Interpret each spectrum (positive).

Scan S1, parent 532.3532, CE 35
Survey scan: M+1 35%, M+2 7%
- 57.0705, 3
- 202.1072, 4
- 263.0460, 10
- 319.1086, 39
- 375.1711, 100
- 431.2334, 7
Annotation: Level 4: C31H43FN7+. Observed at 83 s.
Fragment ions: 319.1086 C17H12FN6+ | 375.1711 C21H20FN6+ | 431.2334 C25H28FN6+

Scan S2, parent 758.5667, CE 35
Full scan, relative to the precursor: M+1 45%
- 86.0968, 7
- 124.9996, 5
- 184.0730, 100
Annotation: Lipid PC 34:2 (C42H80NO8P, [M+H]+); chains and positions are not fixed. Observed at 174 s.
Fragment ions: 86.0968 C5H12N+ | 124.9996 C2H6O4P+ | 184.0730 C5H15NO4P+

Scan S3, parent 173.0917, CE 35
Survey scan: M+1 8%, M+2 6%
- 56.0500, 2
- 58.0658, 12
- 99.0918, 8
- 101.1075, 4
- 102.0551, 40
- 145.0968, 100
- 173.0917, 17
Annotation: Ion C7H13N2O3+, likely [M+H]+ of C7H12N2O3; structure open. Likely class: Carboxylic acids and derivatives. Observed at 203 s.
Fragment ions: 58.0658 C3H8N+ | 99.0918 C5H11N2+ loss of C2H2O3 | 102.0551 C4H8NO2+ loss of C3H5NO | 145.0968 C6H13N2O2+ loss of CO | 173.0917 C7H13N2O3+ (precursor)
Possible structures for C7H12N2O3 [M+H]+ (probability): 1,4-dimethyl-5-oxopiperazine-2-carboxylic acid, CN1CC(C(=O)O)N(C)CC1=O: 0.07 | 2-(4-methyl-2-oxopiperazin-1-yl)acetic acid, CN1CCN(CC(=O)O)C(=O)C1: 0.06 | 2-(4-methyl-3-oxopiperazin-1-yl)acetic acid, CN1CCN(CC(=O)O)CC1=O: 0.04 | something else: 0.83

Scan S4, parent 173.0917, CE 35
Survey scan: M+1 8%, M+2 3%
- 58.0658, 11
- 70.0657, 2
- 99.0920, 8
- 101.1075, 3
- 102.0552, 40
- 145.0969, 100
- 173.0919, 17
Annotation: Ion C7H13N2O3+, likely [M+H]+ of C7H12N2O3; structure open. Observed at 226 s.
Fragment ions: 58.0658 C3H8N+ | 99.0920 C5H11N2+ loss of C2H2O3 | 102.0552 C4H8NO2+ loss of C3H5NO | 145.0969 C6H13N2O2+ loss of CO | 173.0919 C7H13N2O3+ (precursor)
Possible structures for C7H12N2O3 [M+H]+ (probability): 1,4-dimethyl-5-oxopiperazine-2-carboxylic acid, CN1CC(C(=O)O)N(C)CC1=O: 0.07 | 2-(4-methyl-2-oxopiperazin-1-yl)acetic acid, CN1CCN(CC(=O)O)C(=O)C1: 0.06 | 2-(4-methyl-3-oxopiperazin-1-yl)acetic acid, CN1CCN(CC(=O)O)CC1=O: 0.04 | something else: 0.83

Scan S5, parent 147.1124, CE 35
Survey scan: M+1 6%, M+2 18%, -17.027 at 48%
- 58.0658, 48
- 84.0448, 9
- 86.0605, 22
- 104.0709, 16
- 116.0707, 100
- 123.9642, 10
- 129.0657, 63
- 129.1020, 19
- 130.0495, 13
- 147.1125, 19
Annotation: Composition C6H15N2O2+; not identified further. Observed at 312 s.
Fragment ions: 58.0658 C3H8N+ loss of C3H7NO2 | 84.0448 C4H6NO+ loss of C2H9NO | 86.0605 C4H8NO+ loss of C2H7NO | 104.0709 C4H10NO2+ loss of C2H5N | 116.0707 C5H10NO2+ loss of CH5N | 129.1020 C6H13N2O+ loss of H2O | 147.1125 C6H15N2O2+ (precursor)

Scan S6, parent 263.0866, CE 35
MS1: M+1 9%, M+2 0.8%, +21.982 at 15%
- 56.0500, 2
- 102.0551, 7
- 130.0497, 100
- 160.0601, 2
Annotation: Ion C9H15N2O7+, likely [M+H]+ of C9H14N2O7; structure open. Likely class: Carboxylic acids and derivatives. Observed at 521 s.
Fragment ions: 102.0551 C4H8NO2+ | 130.0497 C5H8NO3+
Possible structures for C9H14N2O7 [M+H]+ (probability): O=CN(CCN(CC(=O)O)CC(=O)O)CC(=O)O (in silico): 0.21 | something else: 0.79

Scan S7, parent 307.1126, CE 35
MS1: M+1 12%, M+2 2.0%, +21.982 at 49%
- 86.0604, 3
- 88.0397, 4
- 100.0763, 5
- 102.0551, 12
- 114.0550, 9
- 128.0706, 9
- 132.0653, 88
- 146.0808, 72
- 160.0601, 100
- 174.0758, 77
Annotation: Ion C11H19N2O8+, likely [M+H]+ of C11H18N2O8; structure open. Observed at 524 s.
Fragment ions: 88.0397 C3H6NO2+ | 100.0763 C5H10NO+ | 102.0551 C4H8NO2+ | 114.0550 C5H8NO2+ | 128.0706 C6H10NO2+ | 132.0653 C5H10NO3+ | 146.0808 C6H12NO3+ | 160.0601 C6H10NO4+ | 174.0758 C7H12NO4+
Possible structures for C11H18N2O8 [M+H]+ (probability): CC(C(=O)O)N(CCN(CC(=O)O)CC(=O)O)CC(=O)O: 0.14 | COC(=O)CN(CCN(CC(=O)O)CC(=O)O)CC(=O)O (in silico): 0.04 | CC(CN(CC(=O)O)CC(=O)O)N(CC(=O)O)CC(=O)O: 0.03 | something else: 0.79

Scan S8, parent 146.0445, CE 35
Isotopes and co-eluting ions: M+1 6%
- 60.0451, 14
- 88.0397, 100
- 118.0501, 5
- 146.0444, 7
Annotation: Composition C5H8NO4+; not identified further. May be an in-source fragment. Observed at 550 s.
Fragment ions: 60.0451 C2H6NO+ loss of C3H2O3 | 88.0397 C3H6NO2+ loss of C2H2O2 | 118.0501 C4H8NO3+ loss of CO | 146.0444 C5H8NO4+ (precursor)

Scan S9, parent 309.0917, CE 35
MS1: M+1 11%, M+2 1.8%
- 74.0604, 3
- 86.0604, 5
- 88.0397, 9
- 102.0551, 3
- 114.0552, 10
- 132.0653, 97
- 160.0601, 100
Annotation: Ion C10H17N2O9+, likely [M+H]+ of C10H16N2O9; structure open. Observed at 629 s.
Fragment ions: 86.0604 C4H8NO+ | 88.0397 C3H6NO2+ | 114.0552 C5H8NO2+ | 132.0653 C5H10NO3+ | 160.0601 C6H10NO4+
Possible structures for C10H16N2O9 [M+H]+ (probability): O=C(O)CN(CC[N+]([O-])(CC(=O)O)CC(=O)O)CC(=O)O (in silico): 0.18 | O=C(O)CN(CCN(CC(=O)O)C(O)C(=O)O)CC(=O)O: 0.14 | something else: 0.68

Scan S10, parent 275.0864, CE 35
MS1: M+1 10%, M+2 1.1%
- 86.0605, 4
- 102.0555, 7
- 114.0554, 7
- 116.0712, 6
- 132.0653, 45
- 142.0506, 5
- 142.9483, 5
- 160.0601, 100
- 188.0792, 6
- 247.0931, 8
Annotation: Ion formula probably C10H15N2O7+. Observed at 658 s.
Fragment ions: 86.0605 C4H8NO+ | 102.0555 C4H8NO2+ | 114.0554 C5H8NO2+ | 116.0712 C5H10NO2+ | 132.0653 C5H10NO3+ | 142.0506 C6H8NO3+ | 160.0601 C6H10NO4+ | 247.0931 C9H15N2O6+ loss of CO
Possible structures (probability): EDTA, O=C(O)CN(CCN(CC(=O)O)CC(=O)O)CC(=O)O as [M+H-H2O]+: 0.30 | O=C(O)CN(CCN1CC(=O)OC(=O)C1)CC(=O)O as [M+H]+: 0.06 | something else: 0.64

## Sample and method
Sample origin: Mus musculus
Acquired on: Thermo Q Exactive Orbitrap
Preparation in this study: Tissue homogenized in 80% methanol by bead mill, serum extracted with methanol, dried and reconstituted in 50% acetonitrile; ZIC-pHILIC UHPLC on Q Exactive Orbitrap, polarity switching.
Material: maternal serum
Health: normal pregnancy (euglycemic)
Genotype: wild type dam
Time: embryonic day 10
Treatment: 13C-glucose infusion of dam for 3 hours
Data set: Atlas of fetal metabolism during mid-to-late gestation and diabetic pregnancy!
